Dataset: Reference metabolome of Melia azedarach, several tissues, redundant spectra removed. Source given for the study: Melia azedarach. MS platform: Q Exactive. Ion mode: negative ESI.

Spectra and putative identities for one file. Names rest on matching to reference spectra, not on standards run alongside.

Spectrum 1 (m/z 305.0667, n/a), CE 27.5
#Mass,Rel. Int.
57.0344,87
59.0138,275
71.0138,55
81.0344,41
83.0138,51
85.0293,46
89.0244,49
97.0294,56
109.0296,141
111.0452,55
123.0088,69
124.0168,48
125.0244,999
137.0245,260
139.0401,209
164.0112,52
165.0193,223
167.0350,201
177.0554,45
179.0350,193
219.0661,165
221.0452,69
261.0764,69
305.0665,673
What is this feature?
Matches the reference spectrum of Epigallocatechin. Formula C15H14O7, ion [M-H]-, structure Oc1cc(O)c2c(c1)OC(c1cc(O)c(O)c(O)c1)C(O)C2. Class: Phenylpropanoids and polyketides > Flavonoids.

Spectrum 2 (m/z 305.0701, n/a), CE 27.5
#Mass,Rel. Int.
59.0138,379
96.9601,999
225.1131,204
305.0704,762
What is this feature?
Likely formula C12H18O7S ([M-H]-, ion C12H17O7S-).
Structure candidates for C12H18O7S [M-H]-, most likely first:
Sulfo jasmonate, O=C(O)CC1CCC(=O)C1CC=CCCOS(=O)(=O)O: 30%
CC(C=CCC1C(=O)CCC1CC(=O)O)OS(=O)(=O)O: 7%
something else: 63%

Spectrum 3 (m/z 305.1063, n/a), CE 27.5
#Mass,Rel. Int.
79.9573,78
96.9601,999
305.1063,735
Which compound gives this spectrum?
Likely formula C13H22O6S ([M-H]-, ion C13H21O6S-).

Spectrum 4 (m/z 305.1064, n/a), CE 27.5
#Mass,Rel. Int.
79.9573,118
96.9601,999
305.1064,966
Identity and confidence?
Likely formula C13H22O6S ([M-H]-, ion C13H21O6S-).

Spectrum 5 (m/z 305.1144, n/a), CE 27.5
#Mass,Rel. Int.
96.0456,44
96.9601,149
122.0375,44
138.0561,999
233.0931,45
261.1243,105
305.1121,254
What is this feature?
Likely formula C15H18N2O5 ([M-H]-, ion C15H17N2O5-).

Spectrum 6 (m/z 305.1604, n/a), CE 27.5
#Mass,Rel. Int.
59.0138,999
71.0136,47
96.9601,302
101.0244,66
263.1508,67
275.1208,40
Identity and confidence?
Fragment formulas: 263.1508 C12H23O6-, 59.0138 C2H3O2-. Likely formula C14H26O7 ([M-H]-, ion C14H25O7-). Likely class: Fatty Acyls.

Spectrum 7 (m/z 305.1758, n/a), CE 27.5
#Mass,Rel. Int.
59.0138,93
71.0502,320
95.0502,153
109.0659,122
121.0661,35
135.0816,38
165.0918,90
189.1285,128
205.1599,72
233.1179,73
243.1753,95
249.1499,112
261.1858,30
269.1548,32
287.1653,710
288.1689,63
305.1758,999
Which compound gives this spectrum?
Likely formula C18H26O4 ([M-H]-, ion C18H25O4-).
Structure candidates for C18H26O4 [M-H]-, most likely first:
CCC(O)C=CC1C(=O)C=CC1CC=CCCCCC(=O)O: 9%
CCC(=O)C=CC1=C(CCCCCCCC(=O)O)C(=O)CC1 (in silico): 5%
something else: 86%

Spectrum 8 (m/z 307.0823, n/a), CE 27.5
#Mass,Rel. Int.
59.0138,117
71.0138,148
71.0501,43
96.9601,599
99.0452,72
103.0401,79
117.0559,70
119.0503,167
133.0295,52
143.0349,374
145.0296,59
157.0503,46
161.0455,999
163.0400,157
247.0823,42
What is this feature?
Likely formula C15H16O7 ([M-H]-, ion C15H15O7-). Likely class: Cinnamic acids and derivatives.
Structure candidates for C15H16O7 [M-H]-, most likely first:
O=C(O)CCCC(OC(=O)C=Cc1ccc(O)cc1)C(=O)O (in silico): 16%
something else: 84%
